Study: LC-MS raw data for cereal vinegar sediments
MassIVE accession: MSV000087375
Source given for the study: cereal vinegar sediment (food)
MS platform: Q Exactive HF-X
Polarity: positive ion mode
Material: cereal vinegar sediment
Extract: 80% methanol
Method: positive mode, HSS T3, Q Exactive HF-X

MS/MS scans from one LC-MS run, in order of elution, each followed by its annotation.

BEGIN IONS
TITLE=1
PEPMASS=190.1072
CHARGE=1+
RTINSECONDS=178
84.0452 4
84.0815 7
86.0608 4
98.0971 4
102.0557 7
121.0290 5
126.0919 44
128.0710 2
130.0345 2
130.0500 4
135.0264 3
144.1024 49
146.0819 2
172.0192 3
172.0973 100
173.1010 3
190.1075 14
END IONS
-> The ion is C8H16NO4+. Likely class: Carboxylic acids and derivatives.
Peak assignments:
  190.1075 C8H16NO4+ precursor
  172.0973 C8H14NO3+
  144.1024 C7H14NO2+
  130.0500 C5H8NO3+
  126.0919 C7H12NO+
  102.0557 C4H8NO2+
  98.0971 C6H12N+
  84.0815 C5H10N+
  84.0452 C4H6NO+

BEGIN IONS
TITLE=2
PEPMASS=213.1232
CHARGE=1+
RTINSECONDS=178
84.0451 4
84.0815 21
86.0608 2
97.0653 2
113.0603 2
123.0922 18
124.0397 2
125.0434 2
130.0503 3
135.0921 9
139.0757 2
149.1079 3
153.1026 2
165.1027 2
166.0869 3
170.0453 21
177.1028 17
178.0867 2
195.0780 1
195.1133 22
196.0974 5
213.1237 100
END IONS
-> The ion is C10H17N2O3+.
Peak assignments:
  213.1237 C10H17N2O3+ precursor
  196.0974 C10H14NO3+
  195.1133 C10H15N2O2+
  178.0867 C10H12NO2+
  177.1028 C10H13N2O+
  166.0869 C9H12NO2+
  165.1027 C9H13N2O+
  153.1026 C8H13N2O+
  149.1079 C9H13N2+
  139.0757 C8H11O2+
  135.0921 C8H11N2+
  130.0503 C5H8NO3+
  124.0397 C6H6NO2+
  123.0922 C7H11N2+
  113.0603 C6H9O2+
  97.0653 C6H9O+
  86.0608 C4H8NO+
  84.0815 C5H10N+
  84.0451 C4H6NO+

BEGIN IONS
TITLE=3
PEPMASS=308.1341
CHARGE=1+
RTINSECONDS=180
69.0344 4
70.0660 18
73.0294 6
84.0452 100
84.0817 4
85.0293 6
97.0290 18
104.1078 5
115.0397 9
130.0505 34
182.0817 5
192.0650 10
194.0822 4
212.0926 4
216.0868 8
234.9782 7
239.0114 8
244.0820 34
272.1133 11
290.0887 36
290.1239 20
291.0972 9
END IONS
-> The ion is C12H22NO8+.
Peak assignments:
  290.1239 C12H20NO7+
  272.1133 C12H18NO6+
  244.0820 C10H14NO6+
  216.0868 C9H14NO5+
  212.0926 C10H14NO4+
  194.0822 C10H12NO3+
  182.0817 C9H12NO3+
  130.0505 C5H8NO3+
  115.0397 C5H7O3+
  104.1078 C5H14NO+
  97.0290 C5H5O2+
  85.0293 C4H5O2+
  84.0817 C5H10N+
  84.0452 C4H6NO+
  73.0294 C3H5O2+
  70.0660 C4H8N+
  69.0344 C4H5O+

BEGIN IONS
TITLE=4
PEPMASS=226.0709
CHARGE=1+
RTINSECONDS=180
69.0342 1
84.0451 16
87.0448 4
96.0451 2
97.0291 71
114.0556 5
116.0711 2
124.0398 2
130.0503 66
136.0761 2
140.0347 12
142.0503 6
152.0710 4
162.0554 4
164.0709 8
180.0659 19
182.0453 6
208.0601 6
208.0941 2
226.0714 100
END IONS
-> The ion is C10H12NO5+. Likely class: Carboxylic acids and derivatives.
Peak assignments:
  226.0714 C10H12NO5+ precursor
  182.0453 C8H8NO4+
  180.0659 C9H10NO3+
  164.0709 C9H10NO2+
  162.0554 C9H8NO2+
  152.0710 C8H10NO2+
  142.0503 C6H8NO3+
  140.0347 C6H6NO3+
  130.0503 C5H8NO3+
  114.0556 C5H8NO2+
  97.0291 C5H5O2+
  87.0448 C4H7O2+
  84.0451 C4H6NO+

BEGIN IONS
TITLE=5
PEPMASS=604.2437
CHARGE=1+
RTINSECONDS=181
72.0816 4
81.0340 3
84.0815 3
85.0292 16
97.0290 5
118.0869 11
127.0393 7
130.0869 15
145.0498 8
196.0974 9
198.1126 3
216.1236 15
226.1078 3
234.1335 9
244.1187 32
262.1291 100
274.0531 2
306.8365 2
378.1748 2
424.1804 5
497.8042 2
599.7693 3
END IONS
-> Ion C23H42NO17+, likely [M+H]+ of C23H41NO17; structure open.
Peak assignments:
  262.1291 C11H20NO6+
  244.1187 C11H18NO5+
  216.1236 C10H18NO4+
  196.0974 C10H14NO3+
  145.0498 C6H9O4+
  130.0869 C6H12NO2+
  127.0393 C6H7O3+
  118.0869 C5H12NO2+
  97.0290 C5H5O2+
  85.0292 C4H5O2+
  72.0816 C4H10N+

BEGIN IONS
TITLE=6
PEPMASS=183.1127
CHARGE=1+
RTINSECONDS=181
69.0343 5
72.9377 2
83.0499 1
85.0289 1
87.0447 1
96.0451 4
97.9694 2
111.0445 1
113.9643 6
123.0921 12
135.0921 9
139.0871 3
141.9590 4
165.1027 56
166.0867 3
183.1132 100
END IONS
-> Ion C9H15N2O2+, likely [M+H]+ of C9H14N2O2; structure open.
Peak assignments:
  183.1132 C9H15N2O2+ precursor
  166.0867 C9H12NO2+
  165.1027 C9H13N2O+
  139.0871 C7H11N2O+
  135.0921 C8H11N2+
  123.0921 C7H11N2+
  96.0451 C5H6NO+
  69.0343 C4H5O+

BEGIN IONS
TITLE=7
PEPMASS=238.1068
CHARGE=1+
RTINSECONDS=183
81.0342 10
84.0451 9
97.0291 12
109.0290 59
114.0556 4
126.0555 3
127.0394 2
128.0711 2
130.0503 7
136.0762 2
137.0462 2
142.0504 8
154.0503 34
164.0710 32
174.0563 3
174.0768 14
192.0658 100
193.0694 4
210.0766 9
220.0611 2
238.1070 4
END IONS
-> Ion C12H16NO4+, likely [M+H]+ of C12H15NO4; structure open.
Peak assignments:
  238.1070 C12H16NO4+ precursor
  210.0766 C10H12NO4+
  192.0658 C10H10NO3+
  174.0768 C7H12NO4+
  164.0710 C9H10NO2+
  154.0503 C7H8NO3+
  142.0504 C6H8NO3+
  130.0503 C5H8NO3+
  114.0556 C5H8NO2+
  109.0290 C6H5O2+
  97.0291 C5H5O2+
  84.0451 C4H6NO+
  81.0342 C5H5O+

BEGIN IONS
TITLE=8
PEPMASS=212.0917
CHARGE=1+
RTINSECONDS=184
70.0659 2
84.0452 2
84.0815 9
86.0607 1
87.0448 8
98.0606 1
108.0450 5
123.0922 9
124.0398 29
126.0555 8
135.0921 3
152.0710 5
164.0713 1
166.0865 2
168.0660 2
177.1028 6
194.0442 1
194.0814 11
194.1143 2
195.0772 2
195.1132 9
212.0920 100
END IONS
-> Ion C10H14NO4+, likely [M+H]+ of C10H13NO4; structure open.
Peak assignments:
  212.0920 C10H14NO4+ precursor
  194.0814 C10H12NO3+
  168.0660 C8H10NO3+
  166.0865 C9H12NO2+
  164.0713 C9H10NO2+
  152.0710 C8H10NO2+
  126.0555 C6H8NO2+
  124.0398 C6H6NO2+
  108.0450 C6H6NO+
  98.0606 C5H8NO+
  87.0448 C4H7O2+
  86.0607 C4H8NO+
  84.0815 C5H10N+
  84.0452 C4H6NO+
  70.0659 C4H8N+

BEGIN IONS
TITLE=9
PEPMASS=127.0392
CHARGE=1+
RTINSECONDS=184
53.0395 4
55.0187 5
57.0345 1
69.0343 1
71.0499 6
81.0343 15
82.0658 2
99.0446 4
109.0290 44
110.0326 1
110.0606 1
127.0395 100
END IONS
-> The ion is C6H7O3+.
Peak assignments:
  127.0395 C6H7O3+ precursor
  109.0290 C6H5O2+
  99.0446 C5H7O2+
  81.0343 C5H5O+
  71.0499 C4H7O+
  55.0187 C3H3O+
  53.0395 C4H5+

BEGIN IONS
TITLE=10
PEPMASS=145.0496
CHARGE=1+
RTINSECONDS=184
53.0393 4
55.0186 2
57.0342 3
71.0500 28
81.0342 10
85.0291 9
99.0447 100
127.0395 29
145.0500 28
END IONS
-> The ion is C6H9O4+.
Peak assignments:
  145.0500 C6H9O4+ precursor
  127.0395 C6H7O3+
  99.0447 C5H7O2+
  85.0291 C4H5O2+
  81.0342 C5H5O+
  71.0500 C4H7O+

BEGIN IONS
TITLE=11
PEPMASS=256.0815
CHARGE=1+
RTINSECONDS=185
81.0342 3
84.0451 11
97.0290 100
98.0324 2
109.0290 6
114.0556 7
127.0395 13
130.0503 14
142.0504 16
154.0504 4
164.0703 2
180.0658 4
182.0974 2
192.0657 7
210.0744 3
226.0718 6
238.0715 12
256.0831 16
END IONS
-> The ion is C11H14NO6+. Likely class: Carboxylic acids and derivatives.
Peak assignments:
  256.0831 C11H14NO6+ precursor
  238.0715 C11H12NO5+
  226.0718 C10H12NO5+
  192.0657 C10H10NO3+
  180.0658 C9H10NO3+
  142.0504 C6H8NO3+
  130.0503 C5H8NO3+
  127.0395 C6H7O3+
  114.0556 C5H8NO2+
  109.0290 C6H5O2+
  97.0290 C5H5O2+
  84.0451 C4H6NO+

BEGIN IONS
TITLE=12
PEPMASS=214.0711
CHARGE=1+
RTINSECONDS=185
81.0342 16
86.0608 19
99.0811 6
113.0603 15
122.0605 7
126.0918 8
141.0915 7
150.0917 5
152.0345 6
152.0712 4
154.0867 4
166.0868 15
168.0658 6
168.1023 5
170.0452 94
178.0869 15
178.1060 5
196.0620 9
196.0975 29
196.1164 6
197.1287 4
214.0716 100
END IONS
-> The ion is C9H12NO5+.
Peak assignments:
  214.0716 C9H12NO5+ precursor
  196.0620 C9H10NO4+
  170.0452 C7H8NO4+
  168.0658 C8H10NO3+
  152.0712 C8H10NO2+
  152.0345 C7H6NO3+
  126.0918 C7H12NO+
  122.0605 C7H8NO+
  113.0603 C6H9O2+
  99.0811 C6H11O+
  86.0608 C4H8NO+
  81.0342 C5H5O+

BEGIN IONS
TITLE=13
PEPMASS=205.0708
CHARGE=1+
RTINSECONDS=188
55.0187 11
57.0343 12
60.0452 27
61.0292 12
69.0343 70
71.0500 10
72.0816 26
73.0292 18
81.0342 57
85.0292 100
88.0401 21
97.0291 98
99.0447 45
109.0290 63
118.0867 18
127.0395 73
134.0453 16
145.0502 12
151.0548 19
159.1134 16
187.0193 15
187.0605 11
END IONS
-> The ion is C8H13O6+.
Peak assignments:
  187.0605 C8H11O5+
  145.0502 C6H9O4+
  127.0395 C6H7O3+
  109.0290 C6H5O2+
  99.0447 C5H7O2+
  97.0291 C5H5O2+
  85.0292 C4H5O2+
  81.0342 C5H5O+
  73.0292 C3H5O2+
  71.0500 C4H7O+
  69.0343 C4H5O+
  61.0292 C2H5O2+
  57.0343 C3H5O+
  55.0187 C3H3O+

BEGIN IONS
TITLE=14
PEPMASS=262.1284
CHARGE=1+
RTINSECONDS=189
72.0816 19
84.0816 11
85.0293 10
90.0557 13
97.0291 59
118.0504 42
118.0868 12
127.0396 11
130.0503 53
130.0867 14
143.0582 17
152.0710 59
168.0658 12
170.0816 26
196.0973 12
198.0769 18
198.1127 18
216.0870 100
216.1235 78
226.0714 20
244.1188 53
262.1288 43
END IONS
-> The ion is C11H20NO6+. Likely class: Carboxylic acids and derivatives.
Peak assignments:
  262.1288 C11H20NO6+ precursor
  244.1188 C11H18NO5+
  216.1235 C10H18NO4+
  216.0870 C9H14NO5+
  198.1127 C10H16NO3+
  198.0769 C9H12NO4+
  196.0973 C10H14NO3+
  170.0816 C8H12NO3+
  168.0658 C8H10NO3+
  152.0710 C8H10NO2+
  130.0867 C6H12NO2+
  130.0503 C5H8NO3+
  127.0396 C6H7O3+
  118.0868 C5H12NO2+
  118.0504 C4H8NO3+
  97.0291 C5H5O2+
  90.0557 C3H8NO2+
  85.0293 C4H5O2+
  84.0816 C5H10N+
  72.0816 C4H10N+

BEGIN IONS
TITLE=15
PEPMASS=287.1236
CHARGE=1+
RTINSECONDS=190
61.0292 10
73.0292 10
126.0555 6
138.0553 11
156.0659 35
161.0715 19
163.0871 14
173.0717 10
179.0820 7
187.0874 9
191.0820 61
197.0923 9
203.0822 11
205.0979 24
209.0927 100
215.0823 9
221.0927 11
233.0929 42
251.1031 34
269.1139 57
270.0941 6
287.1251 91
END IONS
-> The ion is C12H19N2O6+. Likely class: Diazines.
Peak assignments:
  287.1251 C12H19N2O6+ precursor
  269.1139 C12H17N2O5+
  251.1031 C12H15N2O4+
  233.0929 C12H13N2O3+
  221.0927 C11H13N2O3+
  215.0823 C12H11N2O2+
  209.0927 C10H13N2O3+
  205.0979 C11H13N2O2+
  203.0822 C11H11N2O2+
  197.0923 C9H13N2O3+
  191.0820 C10H11N2O2+
  187.0874 C11H11N2O+
  179.0820 C9H11N2O2+
  173.0717 C10H9N2O+
  163.0871 C9H11N2O+
  161.0715 C9H9N2O+
  156.0659 C7H10NO3+
  138.0553 C7H8NO2+
  126.0555 C6H8NO2+
  73.0292 C3H5O2+
  61.0292 C2H5O2+

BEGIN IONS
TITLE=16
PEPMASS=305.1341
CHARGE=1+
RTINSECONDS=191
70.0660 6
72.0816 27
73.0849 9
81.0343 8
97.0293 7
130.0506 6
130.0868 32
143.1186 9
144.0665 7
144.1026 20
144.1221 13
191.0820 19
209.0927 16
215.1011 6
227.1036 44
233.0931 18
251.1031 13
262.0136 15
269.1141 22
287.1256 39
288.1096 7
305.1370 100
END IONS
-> The ion is C12H21N2O7+. Another ion of the same compound would help confirm this.
Peak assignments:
  305.1370 C12H21N2O7+ precursor
  288.1096 C12H18NO7+
  287.1256 C12H19N2O6+
  269.1141 C12H17N2O5+
  251.1031 C12H15N2O4+
  233.0931 C12H13N2O3+
  227.1036 C10H15N2O4+
  209.0927 C10H13N2O3+
  191.0820 C10H11N2O2+
  144.1026 C7H14NO2+
  144.0665 C6H10NO3+
  143.1186 C7H15N2O+
  130.0868 C6H12NO2+
  130.0506 C5H8NO3+
  97.0293 C5H5O2+
  81.0343 C5H5O+
  72.0816 C4H10N+
  70.0660 C4H8N+

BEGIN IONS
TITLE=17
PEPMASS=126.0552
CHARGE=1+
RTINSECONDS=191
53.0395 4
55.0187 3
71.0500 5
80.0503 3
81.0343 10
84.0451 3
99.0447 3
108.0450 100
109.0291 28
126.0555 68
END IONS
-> The ion is C6H8NO2+. May be an in-source fragment.
Peak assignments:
  126.0555 C6H8NO2+ precursor
  109.0291 C6H5O2+
  108.0450 C6H6NO+
  81.0343 C5H5O+
  71.0500 C4H7O+
  53.0395 C4H5+

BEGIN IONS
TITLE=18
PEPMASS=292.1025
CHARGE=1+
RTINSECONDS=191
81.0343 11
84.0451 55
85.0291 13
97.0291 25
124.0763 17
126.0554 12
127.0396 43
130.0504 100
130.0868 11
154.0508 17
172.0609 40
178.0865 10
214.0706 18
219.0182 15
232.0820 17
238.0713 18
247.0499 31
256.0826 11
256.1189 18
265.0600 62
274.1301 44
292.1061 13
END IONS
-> The ion is C11H18NO8+.
Peak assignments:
  292.1061 C11H18NO8+ precursor
  256.0826 C11H14NO6+
  238.0713 C11H12NO5+
  232.0820 C9H14NO6+
  178.0865 C10H12NO2+
  172.0609 C7H10NO4+
  154.0508 C7H8NO3+
  130.0868 C6H12NO2+
  130.0504 C5H8NO3+
  127.0396 C6H7O3+
  126.0554 C6H8NO2+
  124.0763 C7H10NO+
  97.0291 C5H5O2+
  85.0291 C4H5O2+
  84.0451 C4H6NO+
  81.0343 C5H5O+

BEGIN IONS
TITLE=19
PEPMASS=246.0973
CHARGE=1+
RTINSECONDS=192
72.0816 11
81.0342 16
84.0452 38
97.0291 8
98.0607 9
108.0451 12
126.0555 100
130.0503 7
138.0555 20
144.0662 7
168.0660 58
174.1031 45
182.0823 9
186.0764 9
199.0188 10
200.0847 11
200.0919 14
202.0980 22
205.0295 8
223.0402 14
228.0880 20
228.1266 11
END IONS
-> The ion is C10H16NO6+.
Peak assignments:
  228.0880 C10H14NO5+
  200.0919 C9H14NO4+
  186.0764 C8H12NO4+
  182.0823 C9H12NO3+
  168.0660 C8H10NO3+
  144.0662 C6H10NO3+
  138.0555 C7H8NO2+
  130.0503 C5H8NO3+
  126.0555 C6H8NO2+
  108.0451 C6H6NO+
  98.0607 C5H8NO+
  97.0291 C5H5O2+
  84.0452 C4H6NO+
  81.0342 C5H5O+
  72.0816 C4H10N+

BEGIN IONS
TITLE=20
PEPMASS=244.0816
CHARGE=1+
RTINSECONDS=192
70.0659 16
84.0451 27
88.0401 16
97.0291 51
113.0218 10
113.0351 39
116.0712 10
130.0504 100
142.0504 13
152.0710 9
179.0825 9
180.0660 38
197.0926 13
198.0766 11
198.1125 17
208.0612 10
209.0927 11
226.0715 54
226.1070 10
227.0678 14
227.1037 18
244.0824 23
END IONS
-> The ion is C10H14NO6+. Likely class: Carboxylic acids and derivatives.
Peak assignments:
  244.0824 C10H14NO6+ precursor
  226.0715 C10H12NO5+
  208.0612 C10H10NO4+
  198.0766 C9H12NO4+
  180.0660 C9H10NO3+
  152.0710 C8H10NO2+
  142.0504 C6H8NO3+
  130.0504 C5H8NO3+
  116.0712 C5H10NO2+
  97.0291 C5H5O2+
  88.0401 C3H6NO2+
  84.0451 C4H6NO+
  70.0659 C4H8N+

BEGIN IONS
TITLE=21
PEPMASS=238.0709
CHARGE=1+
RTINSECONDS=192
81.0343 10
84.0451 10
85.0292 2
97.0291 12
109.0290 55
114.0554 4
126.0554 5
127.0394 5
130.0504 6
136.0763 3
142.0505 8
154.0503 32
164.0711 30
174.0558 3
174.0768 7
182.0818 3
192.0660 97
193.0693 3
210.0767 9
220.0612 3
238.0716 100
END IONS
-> The ion is C11H12NO5+.
Peak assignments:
  238.0716 C11H12NO5+ precursor
  210.0767 C10H12NO4+
  192.0660 C10H10NO3+
  164.0711 C9H10NO2+
  154.0503 C7H8NO3+
  142.0505 C6H8NO3+
  130.0504 C5H8NO3+
  127.0394 C6H7O3+
  126.0554 C6H8NO2+
  109.0290 C6H5O2+
  97.0291 C5H5O2+
  84.0451 C4H6NO+
  81.0343 C5H5O+

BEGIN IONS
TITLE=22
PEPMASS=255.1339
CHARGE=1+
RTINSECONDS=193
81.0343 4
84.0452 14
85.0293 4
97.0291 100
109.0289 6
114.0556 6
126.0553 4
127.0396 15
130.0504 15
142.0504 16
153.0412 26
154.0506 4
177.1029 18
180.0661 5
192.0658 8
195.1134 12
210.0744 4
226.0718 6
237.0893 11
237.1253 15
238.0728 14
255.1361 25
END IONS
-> The ion is C12H19N2O4+.
Peak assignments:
  255.1361 C12H19N2O4+ precursor
  237.1253 C12H17N2O3+
  195.1134 C10H15N2O2+
  192.0658 C10H10NO3+
  180.0661 C9H10NO3+
  177.1029 C10H13N2O+
  154.0506 C7H8NO3+
  142.0504 C6H8NO3+
  130.0504 C5H8NO3+
  127.0396 C6H7O3+
  126.0553 C6H8NO2+
  114.0556 C5H8NO2+
  109.0289 C6H5O2+
  97.0291 C5H5O2+
  85.0293 C4H5O2+
  84.0452 C4H6NO+

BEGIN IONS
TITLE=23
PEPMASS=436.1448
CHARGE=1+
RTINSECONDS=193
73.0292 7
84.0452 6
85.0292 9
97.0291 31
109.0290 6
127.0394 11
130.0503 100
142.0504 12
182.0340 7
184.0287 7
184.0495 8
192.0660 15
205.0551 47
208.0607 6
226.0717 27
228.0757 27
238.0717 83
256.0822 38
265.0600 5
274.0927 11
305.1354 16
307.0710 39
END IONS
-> The ion is C17H26NO12+.
Peak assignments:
  307.0710 C14H13NO7+•
  274.0927 C11H16NO7+
  256.0822 C11H14NO6+
  238.0717 C11H12NO5+
  226.0717 C10H12NO5+
  208.0607 C10H10NO4+
  192.0660 C10H10NO3+
  142.0504 C6H8NO3+
  130.0503 C5H8NO3+
  127.0394 C6H7O3+
  109.0290 C6H5O2+
  97.0291 C5H5O2+
  85.0292 C4H5O2+
  84.0452 C4H6NO+
  73.0292 C3H5O2+

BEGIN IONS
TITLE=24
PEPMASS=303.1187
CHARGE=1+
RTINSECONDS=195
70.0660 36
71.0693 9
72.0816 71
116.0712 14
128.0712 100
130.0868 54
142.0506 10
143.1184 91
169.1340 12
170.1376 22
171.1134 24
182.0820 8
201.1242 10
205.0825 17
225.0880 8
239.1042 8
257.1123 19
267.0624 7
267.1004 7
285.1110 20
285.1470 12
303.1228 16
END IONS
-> Ion C12H19N2O7+, likely [M+H]+ of C12H18N2O7; structure open.
Peak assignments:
  303.1228 C12H19N2O7+ precursor
  239.1042 C11H15N2O4+
  225.0880 C10H13N2O4+
  205.0825 C7H13N2O5+
  201.1242 C9H17N2O3+
  182.0820 C9H12NO3+
  171.1134 C8H15N2O2+
  169.1340 C9H17N2O+
  143.1184 C7H15N2O+
  142.0506 C6H8NO3+
  130.0868 C6H12NO2+
  128.0712 C6H10NO2+
  116.0712 C5H10NO2+
  72.0816 C4H10N+
  70.0660 C4H8N+

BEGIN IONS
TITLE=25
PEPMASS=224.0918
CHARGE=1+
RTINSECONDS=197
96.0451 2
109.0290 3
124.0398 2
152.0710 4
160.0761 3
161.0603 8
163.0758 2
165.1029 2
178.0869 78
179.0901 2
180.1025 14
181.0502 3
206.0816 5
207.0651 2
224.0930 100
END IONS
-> The ion is C11H14NO4+.
Peak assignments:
  224.0930 C11H14NO4+ precursor
  206.0816 C11H12NO3+
  180.1025 C10H14NO2+
  178.0869 C10H12NO2+
  161.0603 C10H9O2+
  160.0761 C10H10NO+
  152.0710 C8H10NO2+
